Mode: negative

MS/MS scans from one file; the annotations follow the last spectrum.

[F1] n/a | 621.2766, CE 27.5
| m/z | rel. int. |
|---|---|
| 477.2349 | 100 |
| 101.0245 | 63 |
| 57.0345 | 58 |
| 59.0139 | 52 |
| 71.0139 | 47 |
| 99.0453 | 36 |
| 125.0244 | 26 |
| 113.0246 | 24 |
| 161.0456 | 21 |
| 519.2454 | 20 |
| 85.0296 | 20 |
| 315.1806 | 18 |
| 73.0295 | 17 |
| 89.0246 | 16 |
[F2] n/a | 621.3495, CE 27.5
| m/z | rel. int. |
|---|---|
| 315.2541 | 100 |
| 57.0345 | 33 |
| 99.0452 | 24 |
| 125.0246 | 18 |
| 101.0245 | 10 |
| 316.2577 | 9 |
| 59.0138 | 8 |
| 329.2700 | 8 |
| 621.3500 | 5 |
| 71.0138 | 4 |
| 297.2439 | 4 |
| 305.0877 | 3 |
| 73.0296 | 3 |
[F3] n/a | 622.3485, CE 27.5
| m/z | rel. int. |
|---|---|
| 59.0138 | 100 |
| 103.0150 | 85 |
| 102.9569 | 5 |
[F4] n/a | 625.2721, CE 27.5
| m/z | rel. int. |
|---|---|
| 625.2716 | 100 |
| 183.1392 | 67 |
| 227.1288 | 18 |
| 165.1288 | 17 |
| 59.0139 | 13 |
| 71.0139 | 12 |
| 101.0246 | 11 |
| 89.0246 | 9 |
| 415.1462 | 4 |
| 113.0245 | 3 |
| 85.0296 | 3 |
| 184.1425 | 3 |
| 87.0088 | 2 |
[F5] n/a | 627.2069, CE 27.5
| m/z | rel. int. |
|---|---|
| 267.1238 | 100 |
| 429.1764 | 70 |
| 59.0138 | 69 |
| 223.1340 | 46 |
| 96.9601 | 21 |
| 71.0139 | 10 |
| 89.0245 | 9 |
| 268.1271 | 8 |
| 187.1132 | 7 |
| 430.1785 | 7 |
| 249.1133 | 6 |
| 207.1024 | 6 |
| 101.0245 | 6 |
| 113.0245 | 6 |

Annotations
F1 (621.2766): Likely formula C28H46O15 ([M-H]-, ion C28H45O15-).
Peak formulas, by exact mass: 57.0345 = C3H5O- | 59.0139 = C2H3O2- | 71.0139 = C3H3O2- | 73.0295 = C3H5O2- | 85.0296 = C4H5O2- | 89.0246 = C3H5O3- | 99.0453 = C5H7O2- | 101.0245 = C4H5O3- | 113.0246 = C5H5O3- | 125.0244 = C6H5O3- | 161.0456 = C6H9O5- | 477.2349 = C22H37O11- | 519.2454 = C24H39O12-
F2 (621.3495): Composition C30H53O13-; not identified further.
Peak formulas, by exact mass: 57.0345 = C3H5O- | 59.0138 = C2H3O2- | 71.0138 = C3H3O2- | 99.0452 = C5H7O2- | 101.0245 = C4H5O3- | 125.0246 = C6H5O3- | 315.2541 = C18H35O4- | 329.2700 = C19H37O4- | 621.3500 = C30H53O13- precursor
F3 (622.3485): No annotation.
F4 (625.2721): Composition C27H45O16-; not identified further.
Peak formulas, by exact mass: 59.0139 = C2H3O2- | 71.0139 = C3H3O2- | 85.0296 = C4H5O2- | 89.0246 = C3H5O3- | 101.0246 = C4H5O3- | 113.0245 = C5H5O3- | 165.1288 = C11H17O- | 183.1392 = C11H19O2- | 227.1288 = C12H19O4- | 415.1462 = C15H27O13- | 625.2716 = C27H45O16- precursor
F5 (627.2069): Likely formula C26H40O15 ([M+Cl]-, ion C26H40ClO15-).
Peak formulas, by exact mass: 59.0138 = C2H3O2- | 71.0139 = C3H3O2- | 89.0245 = C3H5O3- | 101.0245 = C4H5O3- | 113.0245 = C5H5O3- | 187.1132 = C13H15O- | 207.1024 = C12H15O3- | 223.1340 = C13H19O3- | 249.1133 = C14H17O4- | 267.1238 = C14H19O5- | 429.1764 = C20H29O10-
